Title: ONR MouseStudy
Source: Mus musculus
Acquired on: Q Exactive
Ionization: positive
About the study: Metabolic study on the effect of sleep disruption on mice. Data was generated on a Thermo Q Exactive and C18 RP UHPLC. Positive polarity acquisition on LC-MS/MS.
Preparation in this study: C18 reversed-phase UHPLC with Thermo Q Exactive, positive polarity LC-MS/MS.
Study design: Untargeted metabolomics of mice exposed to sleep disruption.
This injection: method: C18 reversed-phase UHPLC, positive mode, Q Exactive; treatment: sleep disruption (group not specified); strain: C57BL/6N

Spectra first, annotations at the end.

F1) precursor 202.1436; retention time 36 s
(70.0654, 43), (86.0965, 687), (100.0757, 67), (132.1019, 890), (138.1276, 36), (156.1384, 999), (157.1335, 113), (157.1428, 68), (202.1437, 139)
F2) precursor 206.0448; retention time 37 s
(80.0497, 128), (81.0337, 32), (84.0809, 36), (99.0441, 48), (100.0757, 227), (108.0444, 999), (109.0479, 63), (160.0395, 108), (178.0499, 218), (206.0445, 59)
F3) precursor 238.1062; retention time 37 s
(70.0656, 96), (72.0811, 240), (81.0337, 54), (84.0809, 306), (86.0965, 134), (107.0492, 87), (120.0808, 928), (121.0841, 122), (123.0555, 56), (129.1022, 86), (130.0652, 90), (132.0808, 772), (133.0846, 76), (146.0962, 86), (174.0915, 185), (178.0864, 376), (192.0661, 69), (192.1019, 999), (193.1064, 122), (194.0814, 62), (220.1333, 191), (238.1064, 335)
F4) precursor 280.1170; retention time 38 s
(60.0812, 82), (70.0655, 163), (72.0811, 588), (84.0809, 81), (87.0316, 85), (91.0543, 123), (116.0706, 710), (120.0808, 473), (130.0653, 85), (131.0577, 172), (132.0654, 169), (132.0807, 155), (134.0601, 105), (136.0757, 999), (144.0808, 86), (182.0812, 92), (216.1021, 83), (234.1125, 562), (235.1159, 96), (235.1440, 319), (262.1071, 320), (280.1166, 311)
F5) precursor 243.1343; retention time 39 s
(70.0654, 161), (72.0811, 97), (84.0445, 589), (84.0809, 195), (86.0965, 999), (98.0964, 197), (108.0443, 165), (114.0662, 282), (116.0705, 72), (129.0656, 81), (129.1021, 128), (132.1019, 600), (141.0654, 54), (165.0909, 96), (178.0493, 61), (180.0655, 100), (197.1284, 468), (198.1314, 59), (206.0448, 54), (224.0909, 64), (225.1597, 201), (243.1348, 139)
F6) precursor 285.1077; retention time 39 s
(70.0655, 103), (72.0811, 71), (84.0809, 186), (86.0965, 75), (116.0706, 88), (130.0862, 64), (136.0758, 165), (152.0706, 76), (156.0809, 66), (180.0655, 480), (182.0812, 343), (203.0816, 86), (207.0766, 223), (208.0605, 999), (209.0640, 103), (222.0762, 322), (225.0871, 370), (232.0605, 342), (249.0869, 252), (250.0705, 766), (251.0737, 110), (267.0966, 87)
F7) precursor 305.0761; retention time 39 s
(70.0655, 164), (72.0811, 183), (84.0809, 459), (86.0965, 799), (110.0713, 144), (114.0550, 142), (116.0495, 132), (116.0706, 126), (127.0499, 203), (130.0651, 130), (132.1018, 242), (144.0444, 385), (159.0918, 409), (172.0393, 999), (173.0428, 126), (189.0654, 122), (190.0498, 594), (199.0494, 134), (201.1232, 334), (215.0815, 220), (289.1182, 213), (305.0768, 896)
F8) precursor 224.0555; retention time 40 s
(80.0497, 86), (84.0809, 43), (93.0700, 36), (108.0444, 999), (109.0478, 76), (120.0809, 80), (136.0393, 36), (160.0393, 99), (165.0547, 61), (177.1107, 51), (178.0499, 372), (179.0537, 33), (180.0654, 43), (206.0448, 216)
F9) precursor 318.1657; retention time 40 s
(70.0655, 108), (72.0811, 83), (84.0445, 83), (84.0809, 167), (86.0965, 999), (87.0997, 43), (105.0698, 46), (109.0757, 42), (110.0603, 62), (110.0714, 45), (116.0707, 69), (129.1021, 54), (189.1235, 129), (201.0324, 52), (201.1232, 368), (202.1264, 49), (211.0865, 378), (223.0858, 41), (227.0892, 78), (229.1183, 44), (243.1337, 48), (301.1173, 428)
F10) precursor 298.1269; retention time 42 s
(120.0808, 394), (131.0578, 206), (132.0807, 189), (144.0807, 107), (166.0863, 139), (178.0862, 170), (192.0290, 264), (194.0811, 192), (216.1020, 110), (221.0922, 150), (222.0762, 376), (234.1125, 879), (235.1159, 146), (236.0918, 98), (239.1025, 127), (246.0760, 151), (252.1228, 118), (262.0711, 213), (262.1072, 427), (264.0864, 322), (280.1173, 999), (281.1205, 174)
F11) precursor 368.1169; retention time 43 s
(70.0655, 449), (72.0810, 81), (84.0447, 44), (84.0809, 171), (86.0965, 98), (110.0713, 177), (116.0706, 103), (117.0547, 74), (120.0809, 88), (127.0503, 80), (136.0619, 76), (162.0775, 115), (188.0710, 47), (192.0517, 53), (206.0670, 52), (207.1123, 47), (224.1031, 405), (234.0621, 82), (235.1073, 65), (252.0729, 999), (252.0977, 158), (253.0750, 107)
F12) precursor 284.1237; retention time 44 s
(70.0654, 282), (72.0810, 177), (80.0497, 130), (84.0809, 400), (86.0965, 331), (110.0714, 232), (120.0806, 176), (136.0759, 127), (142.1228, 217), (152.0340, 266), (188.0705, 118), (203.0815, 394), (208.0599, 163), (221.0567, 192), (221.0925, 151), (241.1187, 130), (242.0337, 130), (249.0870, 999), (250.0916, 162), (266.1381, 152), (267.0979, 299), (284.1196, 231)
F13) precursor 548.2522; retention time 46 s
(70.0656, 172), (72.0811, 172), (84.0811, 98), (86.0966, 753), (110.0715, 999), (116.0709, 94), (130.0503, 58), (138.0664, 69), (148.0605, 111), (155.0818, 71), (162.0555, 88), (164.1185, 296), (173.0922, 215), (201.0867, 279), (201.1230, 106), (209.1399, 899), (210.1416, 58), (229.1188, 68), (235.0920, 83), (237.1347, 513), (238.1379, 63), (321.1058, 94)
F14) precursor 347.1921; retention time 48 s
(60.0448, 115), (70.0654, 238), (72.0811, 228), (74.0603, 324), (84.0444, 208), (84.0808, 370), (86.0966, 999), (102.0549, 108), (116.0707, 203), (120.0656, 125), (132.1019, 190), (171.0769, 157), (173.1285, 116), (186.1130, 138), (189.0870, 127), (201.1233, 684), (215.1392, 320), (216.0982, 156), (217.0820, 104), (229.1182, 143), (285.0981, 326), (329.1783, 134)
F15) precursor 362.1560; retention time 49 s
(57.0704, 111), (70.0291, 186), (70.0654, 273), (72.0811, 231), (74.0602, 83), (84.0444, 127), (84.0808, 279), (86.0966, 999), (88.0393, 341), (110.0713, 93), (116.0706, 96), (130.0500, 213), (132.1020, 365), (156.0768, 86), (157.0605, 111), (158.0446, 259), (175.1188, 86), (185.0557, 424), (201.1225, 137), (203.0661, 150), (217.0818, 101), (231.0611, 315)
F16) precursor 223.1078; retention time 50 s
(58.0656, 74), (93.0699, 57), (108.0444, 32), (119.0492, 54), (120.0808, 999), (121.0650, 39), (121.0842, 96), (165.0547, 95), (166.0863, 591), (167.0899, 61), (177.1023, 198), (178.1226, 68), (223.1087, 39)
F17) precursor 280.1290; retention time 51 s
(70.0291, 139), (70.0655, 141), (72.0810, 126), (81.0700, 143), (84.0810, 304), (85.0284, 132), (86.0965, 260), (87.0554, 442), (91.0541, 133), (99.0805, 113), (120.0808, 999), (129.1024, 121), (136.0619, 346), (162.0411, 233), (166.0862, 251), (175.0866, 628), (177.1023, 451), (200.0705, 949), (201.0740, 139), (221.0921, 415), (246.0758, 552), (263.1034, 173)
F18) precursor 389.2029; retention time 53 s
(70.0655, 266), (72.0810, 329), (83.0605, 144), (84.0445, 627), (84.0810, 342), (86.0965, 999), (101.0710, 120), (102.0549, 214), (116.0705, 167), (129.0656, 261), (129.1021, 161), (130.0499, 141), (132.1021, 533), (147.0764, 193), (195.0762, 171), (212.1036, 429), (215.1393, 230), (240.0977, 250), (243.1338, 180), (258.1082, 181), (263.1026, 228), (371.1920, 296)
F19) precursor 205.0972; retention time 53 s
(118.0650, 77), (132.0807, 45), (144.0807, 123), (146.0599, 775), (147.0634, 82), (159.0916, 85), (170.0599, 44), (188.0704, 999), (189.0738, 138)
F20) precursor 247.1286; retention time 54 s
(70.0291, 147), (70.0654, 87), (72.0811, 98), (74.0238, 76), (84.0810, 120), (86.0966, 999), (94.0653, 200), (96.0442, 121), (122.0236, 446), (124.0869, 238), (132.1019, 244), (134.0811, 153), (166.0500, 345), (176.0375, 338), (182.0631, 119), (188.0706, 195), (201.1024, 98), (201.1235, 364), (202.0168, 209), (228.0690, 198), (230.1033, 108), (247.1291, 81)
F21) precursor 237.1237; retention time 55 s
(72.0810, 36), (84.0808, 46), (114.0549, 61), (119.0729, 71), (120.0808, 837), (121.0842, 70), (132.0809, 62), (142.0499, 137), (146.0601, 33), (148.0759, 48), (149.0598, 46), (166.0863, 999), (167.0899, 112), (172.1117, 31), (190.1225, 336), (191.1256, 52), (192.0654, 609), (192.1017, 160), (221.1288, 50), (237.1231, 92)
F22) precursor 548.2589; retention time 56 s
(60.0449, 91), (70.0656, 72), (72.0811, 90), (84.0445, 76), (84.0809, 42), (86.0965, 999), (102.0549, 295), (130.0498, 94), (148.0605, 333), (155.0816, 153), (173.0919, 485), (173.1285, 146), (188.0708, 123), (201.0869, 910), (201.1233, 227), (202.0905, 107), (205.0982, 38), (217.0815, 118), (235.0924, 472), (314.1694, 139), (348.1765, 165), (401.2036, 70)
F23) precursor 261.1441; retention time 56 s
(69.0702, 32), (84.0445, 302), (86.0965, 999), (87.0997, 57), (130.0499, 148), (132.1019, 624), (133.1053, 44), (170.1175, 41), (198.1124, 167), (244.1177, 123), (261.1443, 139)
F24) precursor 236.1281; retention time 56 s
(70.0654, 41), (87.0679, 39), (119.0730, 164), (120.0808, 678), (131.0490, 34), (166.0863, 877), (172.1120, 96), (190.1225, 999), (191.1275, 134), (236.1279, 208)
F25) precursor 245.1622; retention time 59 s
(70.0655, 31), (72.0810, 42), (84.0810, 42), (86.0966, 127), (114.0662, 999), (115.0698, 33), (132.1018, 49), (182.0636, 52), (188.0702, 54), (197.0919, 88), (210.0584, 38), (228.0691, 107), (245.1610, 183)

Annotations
F1 (202.1436): C10H20NO3+; most likely C10H19NO3 as [M+H]+. No structure assigned. Likely class: Carboxylic acids and derivatives.
Peak formulas, by exact mass: m/z 202.1437 C10H20NO3+ (precursor) | m/z 156.1384 C9H18NO+ loss of CH2O2 | m/z 132.1019 C6H14NO2+ loss of C4H6O | m/z 100.0757 C5H10NO+ loss of C5H10O2 | m/z 86.0965 C5H12N+ loss of C5H8O3 | m/z 70.0654 C4H8N+ loss of C6H12O3
F2 (206.0448): Composition C10H8NO4+; not identified further.
Peak formulas, by exact mass: m/z 206.0445 C10H8NO4+ (precursor) | m/z 178.0499 C9H8NO3+ loss of CO | m/z 160.0395 C9H6NO2+ loss of CH2O2 | m/z 108.0444 C6H6NO+ loss of C4H2O3
F3 (238.1062): C12H16NO4+; most likely C12H15NO4 as [M+H]+. No structure assigned. Likely class: Carboxylic acids and derivatives.
Peak formulas, by exact mass: m/z 238.1064 C12H16NO4+ (precursor) | m/z 194.0814 C10H12NO3+ loss of C2H4O | m/z 192.1019 C11H14NO2+ loss of CH2O2 | m/z 192.0661 C10H10NO3+ loss of C2H6O | m/z 178.0864 C10H12NO2+ loss of C2H4O2 | m/z 174.0915 C11H12NO+ loss of CH2O2 + H2O | m/z 146.0962 C10H12N+ loss of C2H4O4 | m/z 132.0808 C9H10N+ loss of C3H6O4 | m/z 130.0652 C9H8N+ loss of C3H8O4 | m/z 120.0808 C8H10N+ loss of C4H6O4 | m/z 107.0492 C7H7O+ loss of C5H9NO3 | m/z 86.0965 C5H12N+ loss of C7H4O4 | m/z 84.0809 C5H10N+ loss of C7H6O4 | m/z 81.0337 C5H5O+ loss of C7H11NO3 | m/z 72.0811 C4H10N+ loss of C8H6O4 | m/z 70.0656 C4H8N+ loss of C8H8O4
Possible structures for C12H15NO4 [M+H]+ (probability): 10% 2-[(2-methoxyacetyl)amino]-3-phenylpropanoic acid, COCC(=O)NC(Cc1ccccc1)C(=O)O | 5% 2-(2-carboxyethylamino)-3-phenylpropanoic acid, O=C(O)CCNC(Cc1ccccc1)C(=O)O (in silico) | 85% something else
F4 (280.1170): Composition C14H18NO5+; not identified further. Likely class: Carboxylic acids and derivatives.
Peak formulas, by exact mass: m/z 280.1166 C14H18NO5+ (precursor) | m/z 262.1071 C14H16NO4+ loss of H2O | m/z 234.1125 C13H16NO3+ loss of CH2O2 | m/z 216.1021 C13H14NO2+ loss of CH2O2 + H2O | m/z 182.0812 C9H12NO3+ loss of C5H6O2 | m/z 144.0808 C10H10N+ loss of C4H8O5 | m/z 136.0757 C8H10NO+ loss of C6H8O4 | m/z 134.0601 C8H8NO+ loss of C6H10O4 | m/z 132.0807 C9H10N+ loss of C5H8O5 | m/z 132.0654 C5H10NO3+ loss of C9H8O2 | m/z 130.0653 C9H8N+ loss of C5H10O5 | m/z 120.0808 C8H10N+ loss of C6H8O5 | m/z 116.0706 C5H10NO2+ loss of C9H8O3 | m/z 91.0543 C7H7+ loss of C7H11NO5 | m/z 84.0809 C5H10N+ loss of C9H8O5 | m/z 72.0811 C4H10N+ | m/z 70.0655 C4H8N+ | m/z 60.0812 C3H10N+
F5 (243.1343): Composition C11H19N2O4+; not identified further. Likely class: Carboxylic acids and derivatives.
Peak formulas, by exact mass: m/z 243.1348 C11H19N2O4+ (precursor) | m/z 197.1284 C10H17N2O2+ loss of CH2O2 | m/z 180.0655 C9H10NO3+ loss of C2H9NO | m/z 165.0909 C10H13O2+ loss of CH6N2O2 | m/z 141.0654 C6H9N2O2+ loss of C5H10O2 | m/z 132.1019 C6H14NO2+ loss of C5H5NO2 | m/z 129.1021 C6H13N2O+ loss of C5H6O3 | m/z 129.0656 C5H9N2O2+ loss of C6H10O2 | m/z 108.0443 C6H6NO+ loss of C5H13NO3 | m/z 98.0964 C6H12N+ loss of C5H7NO4 | m/z 86.0965 C5H12N+ loss of C6H7NO4 | m/z 84.0809 C5H10N+ loss of C6H9NO4 | m/z 84.0445 C4H6NO+ loss of C7H13NO3 | m/z 72.0811 C4H10N+ loss of C7H9NO4 | m/z 70.0654 C4H8N+ loss of C7H11NO4
F6 (285.1077): Composition C12H17N2O6+; not identified further.
Peak formulas, by exact mass: m/z 267.0966 C12H15N2O5+ loss of H2O | m/z 250.0705 C12H12NO5+ loss of H2O + NH3 | m/z 249.0869 C12H13N2O4+ loss of 2 H2O | m/z 232.0605 C12H10NO4+ loss of 2 H2O + NH3 | m/z 225.0871 C10H13N2O4+ loss of C2H4O2 | m/z 222.0762 C11H12NO4+ loss of CH5NO2 | m/z 208.0605 C10H10NO4+ loss of C2H7NO2 | m/z 207.0766 C10H11N2O3+ loss of C2H6O3 | m/z 203.0816 C11H11N2O2+ loss of CH6O4 | m/z 182.0812 C9H12NO3+ loss of C3H5NO3 | m/z 180.0655 C9H10NO3+ loss of C3H7NO3 | m/z 156.0809 C11H10N+ loss of CH7NO6 | m/z 152.0706 C8H10NO2+ loss of C4H7NO4 | m/z 136.0758 C8H10NO+ loss of C4H7NO5 | m/z 130.0862 C6H12NO2+ loss of C6H5NO4 | m/z 116.0706 C5H10NO2+ loss of C7H7NO4 | m/z 86.0965 C5H12N+ loss of C7H5NO6 | m/z 84.0809 C5H10N+ | m/z 72.0811 C4H10N+ | m/z 70.0655 C4H8N+
F7 (305.0761): C14H13N2O6+; most likely C14H12N2O6 as [M+H]+. No structure assigned. Likely class: Carboxylic acids and derivatives.
Peak formulas, by exact mass: m/z 305.0768 C14H13N2O6+ (precursor) | m/z 215.0815 C12H11N2O2+ loss of C2H2O4 | m/z 199.0494 C11H7N2O2+ loss of C3H6O4 | m/z 190.0498 C10H8NO3+ loss of C4H5NO3 | m/z 189.0654 C10H9N2O2+ loss of C4H4O4 | m/z 172.0393 C10H6NO2+ loss of C4H7NO4 | m/z 159.0918 C10H11N2+ loss of C4H2O6 | m/z 144.0444 C9H6NO+ loss of C5H7NO5 | m/z 130.0651 C9H8N+ loss of C5H5NO6 | m/z 127.0499 C5H7N2O2+ loss of C9H6O4 | m/z 116.0495 C8H6N+ loss of C6H7NO6 | m/z 114.0550 C5H8NO2+ loss of C9H5NO4 | m/z 70.0655 C4H8N+
F8 (224.0555): C10H10NO5+; most likely C10H9NO5 as [M+H]+. No structure assigned.
Peak formulas, by exact mass: m/z 206.0448 C10H8NO4+ loss of H2O | m/z 180.0654 C9H10NO3+ loss of CO2 | m/z 178.0499 C9H8NO3+ loss of CH2O2 | m/z 165.0547 C9H9O3+ loss of CHNO2 | m/z 160.0393 C9H6NO2+ loss of CH2O2 + H2O | m/z 108.0444 C6H6NO+ loss of C4H4O4 | m/z 80.0497 C5H6N+ loss of C5H4O5
Possible structures for C10H9NO5 [M+H]+ (probability): 9% O=Cc1ccc2n1C(CC(=O)O)C(=O)OC2 (in silico) | 4% O=C1C=CC(=NC(CC(=O)O)C(=O)O)C=C1 (in silico) | 87% something else
F9 (318.1657): C13H24N3O6+; most likely C13H23N3O6 as [M+H]+. No structure assigned.
Peak formulas, by exact mass: m/z 243.1337 C11H19N2O4+ loss of C2H5NO2 | m/z 229.1183 C10H17N2O4+ loss of C3H7NO2 | m/z 201.1232 C9H17N2O3+ loss of C4H7NO3 | m/z 189.1235 C8H17N2O3+ loss of C5H7NO3 | m/z 129.1021 C6H13N2O+ loss of C7H11NO5 | m/z 116.0707 C5H10NO2+ | m/z 110.0714 C5H8N3+ | m/z 110.0603 C6H8NO+ | m/z 109.0757 C6H9N2+ | m/z 105.0698 C8H9+ | m/z 86.0965 C5H12N+ | m/z 84.0809 C5H10N+ | m/z 84.0445 C4H6NO+ | m/z 72.0811 C4H10N+ | m/z 70.0655 C4H8N+
F10 (298.1269): C14H20NO6+; most likely C14H19NO6 as [M+H]+. No structure assigned. Likely class: Carboxylic acids and derivatives.
Peak formulas, by exact mass: m/z 280.1173 C14H18NO5+ loss of H2O | m/z 264.0864 C13H14NO5+ loss of CH6O | m/z 262.1072 C14H16NO4+ loss of 2 H2O | m/z 252.1228 C13H18NO4+ loss of CH2O2 | m/z 246.0760 C13H12NO4+ loss of CH8O2 | m/z 236.0918 C12H14NO4+ loss of C2H6O2 | m/z 234.1125 C13H16NO3+ loss of CH2O2 + H2O | m/z 222.0762 C11H12NO4+ loss of C3H8O2 | m/z 216.1020 C13H14NO2+ loss of CH6O4 | m/z 194.0811 C10H12NO3+ loss of C4H8O3 | m/z 178.0862 C10H12NO2+ loss of C4H8O4 | m/z 166.0863 C9H12NO2+ loss of C5H8O4 | m/z 144.0807 C10H10N+ loss of C4H10O6 | m/z 132.0807 C9H10N+ loss of C5H10O6 | m/z 120.0808 C8H10N+ loss of C6H10O6
Possible structures for C14H19NO6 [M+H]+ (probability): 24% O=C(O)C(Cc1ccccc1)NCC1(O)OCC(O)C1O | 19% O=C(O)C(Cc1ccccc1)NCC(=O)C(O)C(O)CO | 57% something else
F11 (368.1169): C14H18N5O7+; most likely C14H17N5O7 as [M+H]+. No structure assigned. Likely class: Purine nucleosides.
Peak formulas, by exact mass: m/z 252.0977 C11H14N3O4+ loss of C3H4N2O3 | m/z 252.0729 C9H10N5O4+ loss of C5H8O3 | m/z 235.1073 C12H15N2O3+ loss of C2H3N3O4 | m/z 224.1031 C10H14N3O3+ loss of C4H4N2O4 | m/z 207.1123 C11H15N2O2+ loss of C3H3N3O5 | m/z 206.0670 C8H8N5O2+ loss of C6H10O5 | m/z 192.0517 C7H6N5O2+ loss of C7H12O5 | m/z 188.0710 C11H10NO2+ loss of C3H8N4O5 | m/z 162.0775 C7H8N5+ | m/z 136.0619 C5H6N5+ | m/z 127.0503 C5H7N2O2+ | m/z 120.0809 C8H10N+ | m/z 117.0547 C5H9O3+ | m/z 116.0706 C5H10NO2+ | m/z 110.0713 C5H8N3+ | m/z 86.0965 C5H12N+ | m/z 84.0809 C5H10N+ | m/z 84.0447 C4H6NO+ | m/z 72.0810 C4H10N+ | m/z 70.0655 C4H8N+
Possible structures for C14H17N5O7 [M+H]+ (probability): 22% O=C(O)CC(Nc1ncnc2c1ncn2C1CC(O)C(CO)O1)C(=O)O (in silico) | 78% something else
F12 (284.1237): Composition C12H18N3O5+; not identified further.
Peak formulas, by exact mass: m/z 267.0979 C12H15N2O5+ loss of NH3 | m/z 249.0870 C12H13N2O4+ loss of H2O + NH3 | m/z 241.1187 C11H17N2O4+ loss of HNCO | m/z 221.0925 C11H13N2O3+ loss of CH5NO2 | m/z 221.0567 C10H9N2O4+ loss of C2H9NO | m/z 208.0599 C10H10NO4+ loss of C2H8N2O | m/z 203.0815 C11H11N2O2+ loss of CH7NO3 | m/z 188.0705 C11H10NO2+ loss of CH8N2O3 | m/z 152.0340 C7H6NO3+ loss of C5H12N2O2 | m/z 142.1228 C8H16NO+ loss of C4H2N2O4 | m/z 136.0759 C8H10NO+ loss of C4H8N2O4 | m/z 120.0806 C8H10N+ loss of C4H8N2O5 | m/z 110.0714 C5H8N3+ loss of C7H10O5 | m/z 86.0965 C5H12N+ loss of C7H6N2O5 | m/z 84.0809 C5H10N+ | m/z 80.0497 C5H6N+ | m/z 72.0810 C4H10N+ | m/z 70.0654 C4H8N+
F13 (548.2522): C22H38N5O11+; most likely C22H37N5O11 as [M+H]+. No structure assigned. Likely class: Polypeptides.
Peak formulas, by exact mass: m/z 235.0920 C8H15N2O6+ | m/z 229.1188 C10H17N2O4+ | m/z 209.1399 C10H17N4O+ | m/z 201.1230 C9H17N2O3+ | m/z 201.0867 C8H13N2O4+ | m/z 173.0922 C7H13N2O3+ | m/z 164.1185 C9H14N3+ | m/z 162.0555 C9H8NO2+ | m/z 155.0818 C7H11N2O2+ | m/z 148.0605 C5H10NO4+ | m/z 138.0664 C6H8N3O+ | m/z 130.0503 C5H8NO3+ | m/z 116.0709 C5H10NO2+ | m/z 110.0715 C5H8N3+ | m/z 86.0966 C5H12N+ | m/z 84.0811 C5H10N+ | m/z 72.0811 C4H10N+ | m/z 70.0656 C4H8N+
Possible structures for C22H37N5O11 [M+H]+ (probability): 11% CC(C)CC(NC(=O)C(CCC(=O)O)NC(=O)C(C)N)C(=O)NC(CO)C(=O)NC(CCC(=O)O)C(=O)O (in silico) | 89% something else
F14 (347.1921): C14H27N4O6+; most likely C14H26N4O6 as [M+H]+. No structure assigned.
Peak formulas, by exact mass: m/z 229.1182 C10H17N2O4+ loss of C4H10N2O2 | m/z 217.0820 C8H13N2O5+ loss of C6H14N2O | m/z 216.0982 C8H14N3O4+ loss of C6H13NO2 | m/z 215.1392 C10H19N2O3+ loss of C4H8N2O3 | m/z 201.1233 C9H17N2O3+ loss of C5H10N2O3 | m/z 189.0870 C7H13N2O4+ loss of C7H14N2O2 | m/z 186.1130 C9H16NO3+ loss of C5H11N3O3 | m/z 173.1285 C8H17N2O2+ loss of C6H10N2O4 | m/z 171.0769 C7H11N2O3+ loss of C7H16N2O3 | m/z 132.1019 C6H14NO2+ | m/z 120.0656 C4H10NO3+ | m/z 116.0707 C5H10NO2+ | m/z 102.0549 C4H8NO2+ | m/z 86.0966 C5H12N+ | m/z 84.0808 C5H10N+ | m/z 84.0444 C4H6NO+ | m/z 74.0603 C3H8NO+ | m/z 72.0811 C4H10N+ | m/z 70.0654 C4H8N+ | m/z 60.0448 C2H6NO+
F15 (362.1560): C14H24N3O8+; most likely C14H23N3O8 as [M+H]+. No structure assigned.
Peak formulas, by exact mass: m/z 231.0611 C8H11N2O6+ loss of C6H13NO2 | m/z 217.0818 C8H13N2O5+ loss of C6H11NO3 | m/z 203.0661 C7H11N2O5+ loss of C7H13NO3 | m/z 201.1225 C9H17N2O3+ loss of C5H7NO5 | m/z 185.0557 C7H9N2O4+ loss of C7H15NO4 | m/z 158.0446 C6H8NO4+ | m/z 157.0605 C6H9N2O3+ | m/z 156.0768 C6H10N3O2+ | m/z 132.1020 C6H14NO2+ | m/z 130.0500 C5H8NO3+ | m/z 116.0706 C5H10NO2+ | m/z 110.0713 C5H8N3+ | m/z 88.0393 C3H6NO2+ | m/z 86.0966 C5H12N+ | m/z 84.0808 C5H10N+ | m/z 84.0444 C4H6NO+ | m/z 74.0602 C3H8NO+ | m/z 72.0811 C4H10N+ | m/z 70.0654 C4H8N+ | m/z 70.0291 C3H4NO+ | m/z 57.0704 C4H9+
Possible structures for C14H23N3O8 [M+H]+ (probability): 12% Asp-Asp-Ile, CCC(C)C(NC(=O)C(CC(=O)O)NC(=O)C(N)CC(=O)O)C(=O)O | 11% Asp-Asp-Leu, CC(C)CC(NC(=O)C(CC(=O)O)NC(=O)C(N)CC(=O)O)C(=O)O | 77% something else
F16 (223.1078): Level 2: Glycyl-L-phenylalanine | C11H14N2O3 | [M+H]+ | NCC(=O)NC(Cc1ccccc1)C(=O)O. Belongs to Carboxylic acids and derivatives.
Peak formulas, by exact mass: m/z 223.1087 C11H15N2O3+ (precursor) | m/z 177.1023 C10H13N2O+ loss of CH2O2 | m/z 166.0863 C9H12NO2+ from *NC(Cc1ccccc1)C(=O)O | m/z 165.0547 C9H9O3+ loss of C2H6N2 | m/z 121.0650 C8H9O+ loss of C3H6N2O2 | m/z 120.0808 C8H10N+ phenylalanine immonium | m/z 119.0492 C8H7O+ loss of C3H8N2O2 | m/z 108.0444 C6H6NO+ loss of C5H9NO2 | m/z 93.0699 C7H9+ from *Cc1ccccc1 | m/z 58.0656 C3H8N+ loss of C8H7NO3
F17 (280.1290): [M+H]+ of asparaginyl-phenylalanine (C13H17N3O4); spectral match. NC(=O)CC(N)C(=O)NC(Cc1ccccc1)C(=O)O. Class: Carboxylic acids and derivatives.
Peak formulas, by exact mass: m/z 263.1034 C13H15N2O4+ loss of NH3 | m/z 221.0921 C11H13N2O3+ from *C(N)C(=O)NC(Cc1ccccc1)C(=O)O | m/z 200.0705 C12H10NO2+ loss of CH8N2O2 | m/z 177.1023 C10H13N2O+ loss of C3H5NO3 | m/z 175.0866 C10H11N2O+ loss of C3H7NO3 | m/z 166.0862 C9H12NO2+ from *NC(Cc1ccccc1)C(=O)O | m/z 120.0808 C8H10N+ phenylalanine immonium | m/z 91.0541 C7H7+ benzyl/tropylium | m/z 87.0554 C3H7N2O+ loss of C10H11NO3 | m/z 86.0965 C5H12N+ loss of C8H6N2O4 | m/z 84.0810 C5H10N+ loss of C8H8N2O4 | m/z 72.0810 C4H10N+ | m/z 70.0655 C4H8N+ | m/z 70.0291 C3H4NO+
F18 (389.2029): C16H29N4O7+; most likely C16H28N4O7 as [M+H]+. No structure assigned. Likely class: Carboxylic acids and derivatives.
Peak formulas, by exact mass: m/z 371.1920 C16H27N4O6+ loss of H2O | m/z 263.1026 C13H15N2O4+ loss of C3H14N2O3 | m/z 258.1082 C10H16N3O5+ loss of C6H13NO2 | m/z 243.1338 C11H19N2O4+ loss of C5H10N2O3 | m/z 240.0977 C10H14N3O4+ loss of C6H15NO3 | m/z 215.1393 C10H19N2O3+ loss of C6H10N2O4 | m/z 212.1036 C9H14N3O3+ loss of C7H15NO4 | m/z 195.0762 C9H11N2O3+ loss of C7H18N2O4 | m/z 147.0764 C5H11N2O3+ | m/z 132.1021 C6H14NO2+ | m/z 130.0499 C5H8NO3+ | m/z 129.1021 C6H13N2O+ | m/z 129.0656 C5H9N2O2+ | m/z 116.0705 C5H10NO2+ | m/z 102.0549 C4H8NO2+ | m/z 101.0710 C4H9N2O+ | m/z 86.0965 C5H12N+ | m/z 84.0810 C5H10N+ | m/z 84.0445 C4H6NO+ | m/z 83.0605 C4H7N2+ | m/z 72.0810 C4H10N+ | m/z 70.0655 C4H8N+
Possible structures for C16H28N4O7 [M+H]+ (probability): 34% Gln-Glu-Leu, CC(C)CC(NC(=O)C(CCC(=O)O)NC(=O)C(N)CCC(N)=O)C(=O)O | 9% Gln-Glu-Ile, CCC(C)C(NC(=O)C(CCC(=O)O)NC(=O)C(N)CCC(N)=O)C(=O)O | 8% Glu-Gln-Leu, CC(C)CC(NC(=O)C(CCC(N)=O)NC(=O)C(N)CCC(=O)O)C(=O)O | 49% something else
F19 (205.0972): [M+H]+, C11H12N2O2, NC(Cc1c[nH]c2ccccc12)C(=O)O, Tryptophan [level 2] Could also be O=C(O)CNCc1c[nH]c2ccccc12. Belongs to Organoheterocyclic compounds / Indoles and derivatives.
Peak formulas, by exact mass: m/z 188.0704 C11H10NO2+ loss of NH3 | m/z 170.0599 C11H8NO+ loss of H2O + NH3 | m/z 159.0916 C10H11N2+ loss of CH2O2 | m/z 146.0599 C9H8NO+ loss of C2H5NO | m/z 144.0807 C10H10N+ loss of CH3NO2 | m/z 132.0807 C9H10N+ loss of C2H3NO2 | m/z 118.0650 C8H8N+ loss of C3H5NO2
F20 (247.1286): Composition C10H19N2O5+; not identified further. Likely class: Carboxylic acids and derivatives.
Peak formulas, by exact mass: m/z 247.1291 C10H19N2O5+ (precursor) | m/z 230.1033 C10H16NO5+ loss of NH3 | m/z 201.1235 C9H17N2O3+ loss of CH2O2 | m/z 166.0500 C8H8NO3+ loss of C2H11NO2 | m/z 134.0811 C5H12NO3+ loss of C5H7NO2 | m/z 132.1019 C6H14NO2+ loss of C4H5NO3 | m/z 122.0236 C6H4NO2+ loss of C4H15NO3 | m/z 96.0442 C5H6NO+ loss of C5H13NO4 | m/z 94.0653 C6H8N+ loss of C4H11NO5 | m/z 86.0966 C5H12N+ loss of C5H7NO5 | m/z 84.0810 C5H10N+ loss of C5H9NO5 | m/z 74.0238 C2H4NO2+ loss of C8H15NO3 | m/z 72.0811 C4H10N+ loss of C6H9NO5 | m/z 70.0654 C4H8N+ loss of C6H11NO5 | m/z 70.0291 C3H4NO+ loss of C7H15NO4
Possible structures for C10H18N2O5 [M+H]+ (probability): 7% Asp-Ile, CCC(C)C(NC(=O)C(N)CC(=O)O)C(=O)O | 6% beta-Aspartylleucine, CC(C)CC(NC(=O)CC(N)C(=O)O)C(=O)O | 4% Leu-Asp, CC(C)CC(N)C(=O)NC(CC(=O)O)C(=O)O | 83% something else
F21 (237.1237): Composition C12H17N2O3+; not identified further. Likely class: Carboxylic acids and derivatives.
Peak formulas, by exact mass: m/z 237.1231 C12H17N2O3+ (precursor) | m/z 192.1017 C11H14NO2+ loss of CH3NO | m/z 192.0654 C10H10NO3+ loss of C2H7N | m/z 166.0863 C9H12NO2+ loss of C3H5NO | m/z 149.0598 C9H9O2+ loss of C3H8N2O | m/z 148.0759 C9H10NO+ loss of C3H7NO2 | m/z 142.0499 C6H8NO3+ loss of C6H9N | m/z 132.0809 C9H10N+ loss of C3H7NO3 | m/z 120.0808 C8H10N+ loss of C4H7NO3 | m/z 114.0549 C5H8NO2+ loss of C7H9NO | m/z 84.0808 C5H10N+ loss of C7H7NO3
Possible structures for C12H16N2O3 [M+H]+ (probability): 29% Ala-phe, CC(N)C(=O)NC(Cc1ccccc1)C(=O)O | 8% 2-(ethylcarbamoylamino)-3-phenylpropanoic acid, CCNC(=O)NC(Cc1ccccc1)C(=O)O | 3% beta-Ala-Phe, NCCC(=O)NC(Cc1ccccc1)C(=O)O | 60% something else
F22 (548.2589): C22H38N5O11+; most likely C22H37N5O11 as [M+H]+. No structure assigned. Likely class: Polypeptides.
Peak formulas, by exact mass: m/z 348.1765 C14H26N3O7+ | m/z 314.1694 C14H24N3O5+ | m/z 235.0924 C8H15N2O6+ | m/z 217.0815 C8H13N2O5+ | m/z 201.1233 C9H17N2O3+ | m/z 201.0869 C8H13N2O4+ | m/z 188.0708 C11H10NO2+ | m/z 173.1285 C8H17N2O2+ | m/z 173.0919 C7H13N2O3+ | m/z 155.0816 C7H11N2O2+ | m/z 148.0605 C5H10NO4+ | m/z 130.0498 C5H8NO3+ | m/z 102.0549 C4H8NO2+ | m/z 86.0965 C5H12N+ | m/z 84.0809 C5H10N+ | m/z 84.0445 C4H6NO+ | m/z 72.0811 C4H10N+ | m/z 70.0656 C4H8N+ | m/z 60.0449 C2H6NO+
F23 (261.1441): [M+H]+ of gamma-Glutamylleucine (C11H20N2O5); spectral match. CC(C)CC(NC(=O)CCC(N)C(=O)O)C(=O)O Stereochemistry is not determined. Class: Organic acids and derivatives > Carboxylic acids and derivatives.
Peak formulas, by exact mass: m/z 261.1443 C11H21N2O5+ (precursor) | m/z 244.1177 C11H18NO5+ loss of NH3 | m/z 198.1124 C10H16NO3+ loss of CH5NO2 | m/z 170.1175 C9H16NO2+ loss of C2H5NO3 | m/z 132.1019 C6H14NO2+ loss of C5H7NO3 | m/z 130.0499 C5H8NO3+ loss of C6H13NO2 | m/z 86.0965 C5H12N+ loss of C6H9NO5 | m/z 84.0445 C4H6NO+ loss of C7H15NO4
F24 (236.1281): C13H18NO3+; most likely C13H17NO3 as [M+H]+. No structure assigned. Likely class: Carboxylic acids and derivatives.
Peak formulas, by exact mass: m/z 236.1279 C13H18NO3+ (precursor) | m/z 190.1225 C12H16NO+ loss of CH2O2 | m/z 172.1120 C12H14N+ loss of CH2O2 + H2O | m/z 166.0863 C9H12NO2+ loss of C4H6O | m/z 120.0808 C8H10N+ loss of C5H8O3 | m/z 119.0730 C8H9N+• | m/z 70.0654 C4H8N+ loss of C9H10O3
Possible structures for C13H17NO3 [M+H]+ (probability): 8% 2-(2-methylpropanoylamino)-3-phenylpropanoic acid, CC(C)C(=O)NC(Cc1ccccc1)C(=O)O | 6% CC(=O)C(C)NC(Cc1ccccc1)C(=O)O (in silico) | 5% Phe-C4:0, CCCC(=O)NC(Cc1ccccc1)C(=O)O | 81% something else
F25 (245.1622): C10H21N4O3+; most likely C10H20N4O3 as [M+H]+. No structure assigned. Likely class: Carboxylic acids and derivatives.
Peak formulas, by exact mass: m/z 245.1610 C10H21N4O3+ (precursor) | m/z 132.1018 C6H14NO2+ loss of C4H7N3O | m/z 114.0662 C4H8N3O+ loss of C6H13NO2 | m/z 86.0966 C5H12N+ loss of C5H9N3O3 | m/z 84.0810 C5H10N+ loss of C5H11N3O3 | m/z 72.0810 C4H10N+ loss of C6H11N3O3
Possible structures for C10H20N4O3 [M+H]+ (probability): 16% CCC(C)C(NC(=O)CN(C)C(=N)N)C(=O)O | 11% CC(C)CC(NC(=O)CN(C)C(=N)N)C(=O)O | 73% something else
